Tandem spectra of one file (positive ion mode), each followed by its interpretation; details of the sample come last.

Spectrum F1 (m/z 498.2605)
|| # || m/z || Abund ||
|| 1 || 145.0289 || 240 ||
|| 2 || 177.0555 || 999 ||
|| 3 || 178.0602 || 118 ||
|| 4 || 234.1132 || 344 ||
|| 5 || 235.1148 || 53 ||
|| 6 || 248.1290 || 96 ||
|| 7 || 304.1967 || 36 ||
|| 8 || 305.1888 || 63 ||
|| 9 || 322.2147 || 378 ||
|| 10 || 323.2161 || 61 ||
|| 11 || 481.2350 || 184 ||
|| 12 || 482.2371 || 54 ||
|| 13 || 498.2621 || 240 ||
Composition C27H36N3O6+; not identified further. Confidence 1.00. Elutes at 219 s.
Annotated peaks: 498.2621 = C27H36N3O6+ precursor; 481.2350 = C27H33N2O6+; 248.1290 = C14H18NO3+; 234.1132 = C13H16NO3+; 177.0555 = C10H9O3+; 145.0289 = C9H5O2+

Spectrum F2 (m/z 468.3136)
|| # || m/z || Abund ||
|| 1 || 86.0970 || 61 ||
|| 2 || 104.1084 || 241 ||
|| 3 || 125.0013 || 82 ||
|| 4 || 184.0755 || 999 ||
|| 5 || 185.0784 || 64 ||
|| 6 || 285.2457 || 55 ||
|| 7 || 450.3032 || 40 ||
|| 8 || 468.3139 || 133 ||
Composition C22H47NO7P+; not identified further. Class: Glycerophospholipids. Confidence 1.00. Elutes at 363 s.
Annotated peaks: 468.3139 = C22H47NO7P+ precursor; 184.0755 = C12H10NO+; 104.1084 = C5H14NO+; 86.0970 = C5H12N+

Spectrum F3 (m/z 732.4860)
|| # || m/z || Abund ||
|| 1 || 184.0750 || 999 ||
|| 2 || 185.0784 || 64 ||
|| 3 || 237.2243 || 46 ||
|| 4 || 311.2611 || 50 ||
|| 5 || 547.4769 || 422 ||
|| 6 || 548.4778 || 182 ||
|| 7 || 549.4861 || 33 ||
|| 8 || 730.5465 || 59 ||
Level 3: PS 32:2 | C38H70NO10P | [M+H]+. Elutes at 307 s.
Annotated peaks: 547.4769 = C35H63O4+

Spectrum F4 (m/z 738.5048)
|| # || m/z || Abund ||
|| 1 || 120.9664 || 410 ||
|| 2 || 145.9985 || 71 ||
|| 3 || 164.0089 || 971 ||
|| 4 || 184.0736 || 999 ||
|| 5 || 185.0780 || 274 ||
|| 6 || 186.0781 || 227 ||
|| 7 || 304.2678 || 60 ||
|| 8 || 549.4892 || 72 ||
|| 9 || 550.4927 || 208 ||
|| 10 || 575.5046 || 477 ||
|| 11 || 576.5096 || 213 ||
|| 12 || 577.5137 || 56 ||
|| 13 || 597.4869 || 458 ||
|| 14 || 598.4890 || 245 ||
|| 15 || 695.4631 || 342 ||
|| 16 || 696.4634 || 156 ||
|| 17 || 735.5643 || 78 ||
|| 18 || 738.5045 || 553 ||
Composition C39H74NNaO8P+; not identified further. Class: Glycerophospholipids. Confidence 0.95. Elutes at 529 s.
Annotated peaks: 738.5045 = C39H74NNaO8P+ precursor; 696.4634 = C36H68NNaO8P+; 695.4631 = C37H69NaO8P+; 597.4869 = C37H66NaO4+; 164.0089 = C2H8NNaO4P+; 145.9985 = C2H6NNaO3P+

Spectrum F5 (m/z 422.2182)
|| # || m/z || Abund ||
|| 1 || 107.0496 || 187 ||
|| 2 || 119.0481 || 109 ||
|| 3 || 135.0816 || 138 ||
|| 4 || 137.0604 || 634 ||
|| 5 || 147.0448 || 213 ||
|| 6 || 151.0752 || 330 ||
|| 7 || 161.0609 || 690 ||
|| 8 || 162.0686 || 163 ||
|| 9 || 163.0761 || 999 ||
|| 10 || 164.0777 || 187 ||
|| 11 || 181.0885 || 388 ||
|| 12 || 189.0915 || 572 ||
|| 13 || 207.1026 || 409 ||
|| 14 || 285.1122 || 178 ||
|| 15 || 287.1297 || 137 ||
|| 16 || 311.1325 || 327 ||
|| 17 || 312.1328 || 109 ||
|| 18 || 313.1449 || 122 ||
Composition C22H32NO7+; not identified further. Confidence 0.99. Elutes at 199 s.
Annotated peaks: 313.1449 = C19H21O4+; 287.1297 = C17H19O4+; 207.1026 = C12H15O3+; 189.0915 = C12H13O2+; 181.0885 = C13H11N+•; 163.0761 = C10H11O2+; 162.0686 = C10H10O2+•; 161.0609 = C10H9O2+; 151.0752 = C9H11O2+; 147.0448 = C9H7O2+; 137.0604 = C8H9O2+; 135.0816 = C9H11O+; 107.0496 = C7H7O+

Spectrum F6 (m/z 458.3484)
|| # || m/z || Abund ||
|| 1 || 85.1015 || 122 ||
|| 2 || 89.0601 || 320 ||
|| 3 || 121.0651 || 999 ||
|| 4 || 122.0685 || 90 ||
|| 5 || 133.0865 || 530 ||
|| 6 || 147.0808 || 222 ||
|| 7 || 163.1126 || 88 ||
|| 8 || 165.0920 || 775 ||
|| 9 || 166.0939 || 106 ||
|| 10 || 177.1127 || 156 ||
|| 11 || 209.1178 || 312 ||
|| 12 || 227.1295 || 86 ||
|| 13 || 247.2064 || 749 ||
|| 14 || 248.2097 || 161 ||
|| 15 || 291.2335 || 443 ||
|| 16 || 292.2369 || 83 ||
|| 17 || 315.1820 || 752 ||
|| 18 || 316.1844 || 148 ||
C25H48NO6+; most likely C25H44O6 as [M+NH4]+. No structure assigned. Class: Benzene and substituted derivatives. Confidence 0.96. Elutes at 429 s.
Annotated peaks: 315.1820 = C16H27O6+; 247.2064 = C17H27O+; 227.1295 = C12H19O4+; 209.1178 = C12H17O3+; 165.0920 = C10H13O2+; 163.1126 = C11H15O+; 147.0808 = C10H11O+; 121.0651 = C8H9O+; 85.1015 = C6H13+
Chance of each structure for C25H44O6 [M+NH4]+: CCCCCCC(C)(C)c1ccc(OCCOCCOCCOCCOCCO)cc1: 0.43; CCCCCCCCCc1ccc(OCCOCCOCCOCCOCCO)cc1: 0.11; CCCCCC(C)(CC)c1ccc(OCCOCCOCCOCCOCCO)cc1: 0.04; CCC(C)CCC(CC)c1ccc(OCCOCCOCCOCCOCCO)cc1: 0.04; other: 0.38

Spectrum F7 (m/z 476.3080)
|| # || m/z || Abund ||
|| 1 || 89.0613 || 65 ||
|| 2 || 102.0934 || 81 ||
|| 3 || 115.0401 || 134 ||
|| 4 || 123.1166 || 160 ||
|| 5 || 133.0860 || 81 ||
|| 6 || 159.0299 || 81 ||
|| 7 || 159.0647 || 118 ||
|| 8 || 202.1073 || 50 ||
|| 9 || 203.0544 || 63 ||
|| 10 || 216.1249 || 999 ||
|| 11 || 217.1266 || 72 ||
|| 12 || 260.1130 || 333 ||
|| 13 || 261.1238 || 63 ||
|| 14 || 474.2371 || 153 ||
Composition C20H46NO11+; not identified further. Confidence 0.93. Elutes at 201 s.
Annotated peaks: 260.1130 = C11H18NO6+; 216.1249 = C10H18NO4+; 203.0544 = C8H11O6+; 202.1073 = C9H16NO4+; 159.0647 = C7H11O4+; 159.0299 = C6H7O5+; 133.0860 = C6H13O3+; 123.1166 = C9H15+; 115.0401 = C5H7O3+

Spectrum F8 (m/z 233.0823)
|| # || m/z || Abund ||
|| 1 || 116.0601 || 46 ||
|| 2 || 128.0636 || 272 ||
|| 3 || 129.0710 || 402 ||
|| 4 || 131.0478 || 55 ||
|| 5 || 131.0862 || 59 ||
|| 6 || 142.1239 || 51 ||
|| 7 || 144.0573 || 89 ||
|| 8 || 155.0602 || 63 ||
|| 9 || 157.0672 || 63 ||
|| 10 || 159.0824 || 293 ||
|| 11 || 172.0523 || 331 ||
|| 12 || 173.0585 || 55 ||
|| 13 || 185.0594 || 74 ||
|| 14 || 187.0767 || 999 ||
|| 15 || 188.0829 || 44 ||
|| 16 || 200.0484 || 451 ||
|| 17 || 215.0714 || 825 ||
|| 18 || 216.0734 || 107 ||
Composition C13H13O4+; not identified further. Confidence 1.00. Elutes at 271 s.
Annotated peaks: 215.0714 = C13H11O3+; 200.0484 = C12H8O3+•; 187.0767 = C12H11O2+; 185.0594 = C12H9O2+; 172.0523 = C11H8O2+•; 131.0862 = C10H11+; 129.0710 = C10H9+

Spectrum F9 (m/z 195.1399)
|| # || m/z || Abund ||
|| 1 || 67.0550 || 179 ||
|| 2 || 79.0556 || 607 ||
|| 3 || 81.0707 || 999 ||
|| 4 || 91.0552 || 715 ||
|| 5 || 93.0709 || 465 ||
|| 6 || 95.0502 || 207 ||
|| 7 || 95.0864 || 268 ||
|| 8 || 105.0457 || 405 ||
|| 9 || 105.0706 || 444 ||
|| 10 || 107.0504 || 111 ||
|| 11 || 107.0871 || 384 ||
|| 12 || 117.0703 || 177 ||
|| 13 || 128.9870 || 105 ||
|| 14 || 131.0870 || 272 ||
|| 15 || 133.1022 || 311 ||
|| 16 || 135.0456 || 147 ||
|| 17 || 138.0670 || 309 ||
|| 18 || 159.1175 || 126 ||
Composition C12H19O2+; not identified further. Confidence 1.00. Elutes at 289 s.
Annotated peaks: 159.1175 = C12H15+; 138.0670 = C8H10O2+•; 133.1022 = C10H13+; 131.0870 = C10H11+; 117.0703 = C9H9+; 105.0706 = C8H9+; 95.0864 = C7H11+; 95.0502 = C6H7O+; 93.0709 = C7H9+; 91.0552 = C7H7+; 81.0707 = C6H9+; 67.0550 = C5H7+

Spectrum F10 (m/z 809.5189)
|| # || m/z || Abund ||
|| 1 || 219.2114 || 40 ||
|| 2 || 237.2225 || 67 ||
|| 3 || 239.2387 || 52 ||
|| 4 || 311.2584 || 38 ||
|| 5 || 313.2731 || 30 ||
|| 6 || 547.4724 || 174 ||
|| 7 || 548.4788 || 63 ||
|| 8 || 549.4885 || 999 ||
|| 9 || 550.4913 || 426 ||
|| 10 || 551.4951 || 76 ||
C41H78O13P+; most likely C41H77O13P as [M+H]+. No structure assigned. Class: Glycerophospholipids. Confidence 0.92. Elutes at 422 s.
Annotated peaks: 549.4885 = C35H65O4+; 547.4724 = C35H63O4+; 239.2387 = C16H31O+; 237.2225 = C16H29O+

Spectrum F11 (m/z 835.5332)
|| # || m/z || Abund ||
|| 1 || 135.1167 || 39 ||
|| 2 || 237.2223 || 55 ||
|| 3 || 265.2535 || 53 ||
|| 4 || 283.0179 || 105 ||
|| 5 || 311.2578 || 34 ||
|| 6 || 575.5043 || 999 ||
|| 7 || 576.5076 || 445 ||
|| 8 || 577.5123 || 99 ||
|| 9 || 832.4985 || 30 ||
C43H80O13P+; most likely C43H79O13P as [M+H]+. No structure assigned. Class: Glycerophospholipids. Confidence 0.90. Elutes at 444 s.
Annotated peaks: 575.5043 = C37H67O4+; 283.0179 = C15H8O4P+; 265.2535 = C18H33O+; 237.2223 = C16H29O+

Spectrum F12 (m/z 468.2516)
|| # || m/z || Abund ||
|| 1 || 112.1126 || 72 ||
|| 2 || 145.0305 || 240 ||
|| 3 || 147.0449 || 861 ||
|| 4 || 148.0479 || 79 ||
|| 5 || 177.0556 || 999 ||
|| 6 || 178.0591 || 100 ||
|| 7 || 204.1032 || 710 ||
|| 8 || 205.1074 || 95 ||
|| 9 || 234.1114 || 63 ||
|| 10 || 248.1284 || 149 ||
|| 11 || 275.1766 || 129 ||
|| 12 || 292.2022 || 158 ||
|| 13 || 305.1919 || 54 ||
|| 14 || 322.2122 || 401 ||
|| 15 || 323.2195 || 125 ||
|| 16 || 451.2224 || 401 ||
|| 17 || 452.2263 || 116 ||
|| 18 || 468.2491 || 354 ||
Composition C26H34N3O5+; not identified further. Class: Cinnamic acids and derivatives. Confidence 1.00. Elutes at 217 s.
Annotated peaks: 468.2491 = C26H34N3O5+ precursor; 451.2224 = C26H31N2O5+; 323.2195 = C17H29N3O3+•; 322.2122 = C17H28N3O3+; 305.1919 = C22H25O+; 292.2022 = C16H26N3O2+; 275.1766 = C16H23N2O2+; 248.1284 = C14H18NO3+; 204.1032 = C12H14NO2+; 177.0556 = C10H9O3+; 147.0449 = C9H7O2+; 112.1126 = C7H14N+

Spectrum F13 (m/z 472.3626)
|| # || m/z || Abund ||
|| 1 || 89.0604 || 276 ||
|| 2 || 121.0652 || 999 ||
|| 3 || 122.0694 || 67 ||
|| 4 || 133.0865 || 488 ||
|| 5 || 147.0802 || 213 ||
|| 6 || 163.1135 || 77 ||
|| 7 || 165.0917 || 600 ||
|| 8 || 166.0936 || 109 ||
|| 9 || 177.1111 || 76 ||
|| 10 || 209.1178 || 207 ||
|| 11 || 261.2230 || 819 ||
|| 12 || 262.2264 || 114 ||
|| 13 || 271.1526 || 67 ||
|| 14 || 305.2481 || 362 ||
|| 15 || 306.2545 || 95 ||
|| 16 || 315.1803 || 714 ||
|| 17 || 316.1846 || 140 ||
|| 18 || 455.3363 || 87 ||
Unknown. Elutes at 447 s.

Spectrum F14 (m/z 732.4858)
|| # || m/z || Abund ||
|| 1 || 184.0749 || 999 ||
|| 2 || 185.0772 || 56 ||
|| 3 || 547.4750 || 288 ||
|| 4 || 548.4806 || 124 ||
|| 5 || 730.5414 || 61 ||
Lipid PS 32:2 (C38H70NO10P, [M+H]+); chains and positions are not fixed. Confidence 0.95. Elutes at 276 s.
Annotated peaks: 547.4750 = C35H63O4+; 184.0749 = C5H15NO4P+

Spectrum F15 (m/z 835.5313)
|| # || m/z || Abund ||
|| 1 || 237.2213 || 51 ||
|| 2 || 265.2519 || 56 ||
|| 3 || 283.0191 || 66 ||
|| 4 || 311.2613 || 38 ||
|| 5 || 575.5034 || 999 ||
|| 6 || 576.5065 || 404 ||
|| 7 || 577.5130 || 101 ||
C43H80O13P+; most likely C43H79O13P as [M+H]+. No structure assigned. Confidence 0.91. Elutes at 490 s.
Annotated peaks: 575.5034 = C37H67O4+; 265.2519 = C18H33O+; 237.2213 = C16H29O+

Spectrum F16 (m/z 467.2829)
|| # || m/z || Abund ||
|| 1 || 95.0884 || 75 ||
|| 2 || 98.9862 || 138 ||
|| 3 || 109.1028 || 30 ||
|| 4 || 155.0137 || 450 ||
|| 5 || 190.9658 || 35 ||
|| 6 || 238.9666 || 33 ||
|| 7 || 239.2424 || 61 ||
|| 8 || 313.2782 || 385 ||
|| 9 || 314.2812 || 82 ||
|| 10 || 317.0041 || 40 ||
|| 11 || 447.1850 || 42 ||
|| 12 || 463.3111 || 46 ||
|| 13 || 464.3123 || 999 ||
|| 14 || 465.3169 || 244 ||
Unassigned. Elutes at 398 s.

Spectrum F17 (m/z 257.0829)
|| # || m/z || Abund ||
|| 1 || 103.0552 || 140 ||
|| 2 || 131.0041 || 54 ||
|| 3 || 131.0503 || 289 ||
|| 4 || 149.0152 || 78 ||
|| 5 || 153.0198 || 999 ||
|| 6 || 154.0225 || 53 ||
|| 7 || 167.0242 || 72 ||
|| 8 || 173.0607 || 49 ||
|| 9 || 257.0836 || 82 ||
[M+H]+, C15H12O4, O=C1CC(c2ccccc2)Oc2cc(O)cc(O)c21, Pinocembrin [level 2]. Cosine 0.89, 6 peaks. Elutes at 323 s.
Annotated peaks: 257.0836 = C15H13O4+ precursor; 173.0607 = C11H9O2+; 153.0198 = C7H5O4+; 131.0503 = C9H7O+; 103.0552 = C8H7+

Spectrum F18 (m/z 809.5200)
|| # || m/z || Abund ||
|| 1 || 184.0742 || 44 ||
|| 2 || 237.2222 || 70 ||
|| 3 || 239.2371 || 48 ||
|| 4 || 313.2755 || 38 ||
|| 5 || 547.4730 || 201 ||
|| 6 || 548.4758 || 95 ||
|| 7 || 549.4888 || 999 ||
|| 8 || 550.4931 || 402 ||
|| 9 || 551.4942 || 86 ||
C41H78O13P+; most likely C41H77O13P as [M+H]+. No structure assigned. Class: Glycerophospholipids. Confidence 0.92. Elutes at 443 s.
Annotated peaks: 549.4888 = C35H65O4+; 547.4730 = C35H63O4+; 239.2371 = C16H31O+; 237.2222 = C16H29O+

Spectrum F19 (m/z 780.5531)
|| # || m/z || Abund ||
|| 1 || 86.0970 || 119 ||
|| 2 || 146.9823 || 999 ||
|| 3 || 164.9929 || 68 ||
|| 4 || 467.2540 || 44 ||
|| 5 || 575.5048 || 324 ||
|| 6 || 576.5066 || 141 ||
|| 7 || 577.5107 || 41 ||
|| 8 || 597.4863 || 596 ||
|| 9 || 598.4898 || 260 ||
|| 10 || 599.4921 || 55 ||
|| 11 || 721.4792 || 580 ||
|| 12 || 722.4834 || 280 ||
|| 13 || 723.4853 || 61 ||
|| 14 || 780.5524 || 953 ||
Composition C42H80NNaO8P+; not identified further. Class: Glycerophospholipids. Confidence 0.98. Elutes at 491 s.
Annotated peaks: 721.4792 = C39H71NaO8P+; 467.2540 = C23H41NaO6P+; 164.9929 = C2H7NaO5P+; 146.9823 = C2H5NaO4P+; 86.0970 = C5H12N+

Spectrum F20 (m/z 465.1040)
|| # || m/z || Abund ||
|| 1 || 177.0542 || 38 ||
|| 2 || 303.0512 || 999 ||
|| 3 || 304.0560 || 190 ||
Composition C21H21O12+; not identified further. Confidence 1.00. Elutes at 211 s.
Annotated peaks: 303.0512 = C15H11O7+

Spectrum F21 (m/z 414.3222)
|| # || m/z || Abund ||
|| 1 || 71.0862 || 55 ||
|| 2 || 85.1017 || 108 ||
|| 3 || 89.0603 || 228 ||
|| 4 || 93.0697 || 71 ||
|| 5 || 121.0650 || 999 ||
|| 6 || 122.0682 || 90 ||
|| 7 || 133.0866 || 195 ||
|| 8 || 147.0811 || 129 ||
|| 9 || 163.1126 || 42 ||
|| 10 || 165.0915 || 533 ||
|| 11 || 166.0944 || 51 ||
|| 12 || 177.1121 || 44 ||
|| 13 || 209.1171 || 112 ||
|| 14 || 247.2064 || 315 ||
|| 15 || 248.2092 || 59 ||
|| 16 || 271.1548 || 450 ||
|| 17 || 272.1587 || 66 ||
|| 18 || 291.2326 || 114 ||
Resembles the [M+NH4]+ spectrum of MG 18:3 (m/z 370.2952); the precursor differs by +C2H4O. Ion C23H44NO5+, neutral C23H40O5. The link is tentative. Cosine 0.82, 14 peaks. Elutes at 435 s.
Annotated peaks: 271.1548 = C14H23O5+; 209.1171 = C12H17O3+; 165.0915 = C10H13O2+; 147.0811 = C10H11O+; 121.0650 = C8H9O+; 93.0697 = C7H9+; 85.1017 = C6H13+; 71.0862 = C5H11+

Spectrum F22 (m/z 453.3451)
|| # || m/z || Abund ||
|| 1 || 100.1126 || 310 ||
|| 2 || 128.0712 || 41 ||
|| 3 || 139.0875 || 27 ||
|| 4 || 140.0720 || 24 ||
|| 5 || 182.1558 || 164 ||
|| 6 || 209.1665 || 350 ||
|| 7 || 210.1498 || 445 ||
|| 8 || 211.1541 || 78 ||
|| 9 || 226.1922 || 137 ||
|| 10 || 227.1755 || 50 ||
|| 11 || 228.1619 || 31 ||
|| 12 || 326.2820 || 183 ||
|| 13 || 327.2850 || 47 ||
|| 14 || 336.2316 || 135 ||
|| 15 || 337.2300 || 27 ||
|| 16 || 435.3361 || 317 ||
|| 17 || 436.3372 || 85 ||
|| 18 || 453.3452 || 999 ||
Composition C24H45N4O4+; not identified further. Class: Lactams. Confidence 1.00. Elutes at 212 s.
Annotated peaks: 453.3452 = C24H45N4O4+ precursor; 435.3361 = C24H43N4O3+; 326.2820 = C18H36N3O2+; 227.1755 = C12H23N2O2+; 226.1922 = C12H24N3O+; 210.1498 = C12H20NO2+; 209.1665 = C12H21N2O+; 140.0720 = C7H10NO2+; 139.0875 = C7H11N2O+; 128.0712 = C6H10NO2+; 100.1126 = C6H14N+

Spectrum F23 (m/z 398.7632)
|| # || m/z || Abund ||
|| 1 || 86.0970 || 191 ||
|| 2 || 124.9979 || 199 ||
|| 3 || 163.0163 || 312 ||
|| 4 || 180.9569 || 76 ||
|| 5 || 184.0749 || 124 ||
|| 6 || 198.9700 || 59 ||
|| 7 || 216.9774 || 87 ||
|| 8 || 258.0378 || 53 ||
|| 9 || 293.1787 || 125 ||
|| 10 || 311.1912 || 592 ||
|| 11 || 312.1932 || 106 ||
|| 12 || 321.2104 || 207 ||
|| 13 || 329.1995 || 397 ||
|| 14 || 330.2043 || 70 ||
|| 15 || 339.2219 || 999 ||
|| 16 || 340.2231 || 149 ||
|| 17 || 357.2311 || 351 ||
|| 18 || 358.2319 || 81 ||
No annotation. Elutes at 483 s.

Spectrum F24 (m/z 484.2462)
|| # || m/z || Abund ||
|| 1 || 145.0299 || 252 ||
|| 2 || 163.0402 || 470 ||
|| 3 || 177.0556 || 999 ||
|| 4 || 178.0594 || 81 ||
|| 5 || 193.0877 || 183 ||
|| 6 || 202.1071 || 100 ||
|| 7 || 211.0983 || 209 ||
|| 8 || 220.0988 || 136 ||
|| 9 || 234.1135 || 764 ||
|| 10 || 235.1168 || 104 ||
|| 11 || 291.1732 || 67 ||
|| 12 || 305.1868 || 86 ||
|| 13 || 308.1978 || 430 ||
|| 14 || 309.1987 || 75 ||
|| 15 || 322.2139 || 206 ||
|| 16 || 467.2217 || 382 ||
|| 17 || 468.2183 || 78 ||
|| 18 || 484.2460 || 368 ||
Composition C26H34N3O6+; not identified further. Confidence 1.00. Elutes at 209 s.
Annotated peaks: 484.2460 = C26H34N3O6+ precursor; 467.2217 = C26H31N2O6+; 322.2139 = C17H28N3O3+; 308.1978 = C16H26N3O3+; 305.1868 = C17H25N2O3+; 234.1135 = C13H16NO3+; 220.0988 = C12H14NO3+; 211.0983 = C11H15O4+; 202.1071 = C9H16NO4+; 193.0877 = C11H13O3+; 177.0556 = C10H9O3+; 163.0402 = C9H7O3+; 145.0299 = C9H5O2+

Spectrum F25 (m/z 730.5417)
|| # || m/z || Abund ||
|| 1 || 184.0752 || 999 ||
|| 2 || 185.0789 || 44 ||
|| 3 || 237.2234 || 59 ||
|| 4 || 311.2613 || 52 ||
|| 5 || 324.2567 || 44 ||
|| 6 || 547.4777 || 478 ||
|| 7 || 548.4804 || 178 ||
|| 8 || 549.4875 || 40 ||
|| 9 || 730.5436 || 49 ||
[M+H]+ of PC 32:2, C40H76NO8P (rule-based lipid annotation). Only the total of carbons and double bonds is known. Elutes at 327 s.
Annotated peaks: 730.5436 = C40H77NO8P+ precursor; 549.4875 = C35H65O4+; 237.2234 = C16H29O+; 184.0752 = C12H10NO+

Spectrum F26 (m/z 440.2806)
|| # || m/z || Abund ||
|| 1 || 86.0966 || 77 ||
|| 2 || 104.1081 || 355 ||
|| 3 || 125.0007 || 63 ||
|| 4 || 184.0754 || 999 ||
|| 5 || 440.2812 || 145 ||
Lipid LPC 12:0 (C20H42NO7P, [M+H]+); chains and positions are not fixed. Confidence 0.95. Elutes at 328 s.
Annotated peaks: 440.2812 = C20H43NO7P+ precursor; 184.0754 = C12H10NO+; 125.0007 = C2H6O4P+; 104.1081 = C5H14NO+; 86.0966 = C5H12N+

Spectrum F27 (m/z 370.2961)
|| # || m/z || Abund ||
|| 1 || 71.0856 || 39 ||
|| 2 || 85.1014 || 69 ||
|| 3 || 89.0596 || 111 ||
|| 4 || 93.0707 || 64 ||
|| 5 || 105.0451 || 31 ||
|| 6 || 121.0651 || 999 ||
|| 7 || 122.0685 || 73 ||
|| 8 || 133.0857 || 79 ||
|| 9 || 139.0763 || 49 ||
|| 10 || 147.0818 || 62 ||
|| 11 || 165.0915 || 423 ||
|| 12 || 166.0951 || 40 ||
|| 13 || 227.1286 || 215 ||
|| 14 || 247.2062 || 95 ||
C21H40NO4+; most likely C21H36O4 as [M+NH4]+. No structure assigned. Confidence 0.97. Elutes at 437 s.
Annotated peaks: 227.1286 = C12H19O4+; 165.0915 = C10H13O2+; 147.0818 = C10H11O+; 139.0763 = C8H11O2+; 121.0651 = C8H9O+; 93.0707 = C7H9+; 85.1014 = C6H13+
Chance of each structure for C21H36O4 [M+NH4]+: CCCCCCC(C)(C)c1ccc(OCCOCCOCCO)cc1: 0.29; other: 0.71

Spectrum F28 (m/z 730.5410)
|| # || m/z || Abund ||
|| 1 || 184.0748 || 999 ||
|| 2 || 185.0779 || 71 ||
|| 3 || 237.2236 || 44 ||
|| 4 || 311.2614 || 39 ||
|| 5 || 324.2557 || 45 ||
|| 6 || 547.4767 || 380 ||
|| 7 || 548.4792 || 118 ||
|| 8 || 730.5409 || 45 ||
Fragments are those of a phosphatidylcholine. Mass fits PC 32:2, C40H76NO8P, as [M+H]+. Only the total of carbons and double bonds is known. Elutes at 280 s.
Annotated peaks: 730.5409 = C40H77NO8P+ precursor; 324.2557 = C19H34NO3+; 237.2236 = C16H29O+; 184.0748 = C5H15NO4P+

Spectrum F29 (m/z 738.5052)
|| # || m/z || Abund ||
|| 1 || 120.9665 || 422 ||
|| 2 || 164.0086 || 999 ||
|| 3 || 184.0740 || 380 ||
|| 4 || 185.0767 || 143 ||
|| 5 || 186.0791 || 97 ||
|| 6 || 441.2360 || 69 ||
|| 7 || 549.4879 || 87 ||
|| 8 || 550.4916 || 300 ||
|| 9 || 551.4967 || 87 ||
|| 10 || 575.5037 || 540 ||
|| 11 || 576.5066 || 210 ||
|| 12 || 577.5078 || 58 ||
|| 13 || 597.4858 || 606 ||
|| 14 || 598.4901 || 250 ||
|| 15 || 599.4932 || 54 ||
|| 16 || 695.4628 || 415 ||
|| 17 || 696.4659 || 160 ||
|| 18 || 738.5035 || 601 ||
Composition C39H74NNaO8P+; not identified further. Confidence 0.95. Elutes at 561 s.
Annotated peaks: 738.5035 = C39H74NNaO8P+ precursor; 695.4628 = C37H69NaO8P+; 597.4858 = C37H66NaO4+; 164.0086 = C2H8NNaO4P+

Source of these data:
Source given for the study: food metagenome
Acquired on: maXis
Preparation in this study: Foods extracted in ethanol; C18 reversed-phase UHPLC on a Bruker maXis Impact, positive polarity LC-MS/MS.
Material: food
Dose: 1x dilution
Extract: ethanol
Method: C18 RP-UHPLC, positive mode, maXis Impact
Dataset: FOOD Project - Plate 1
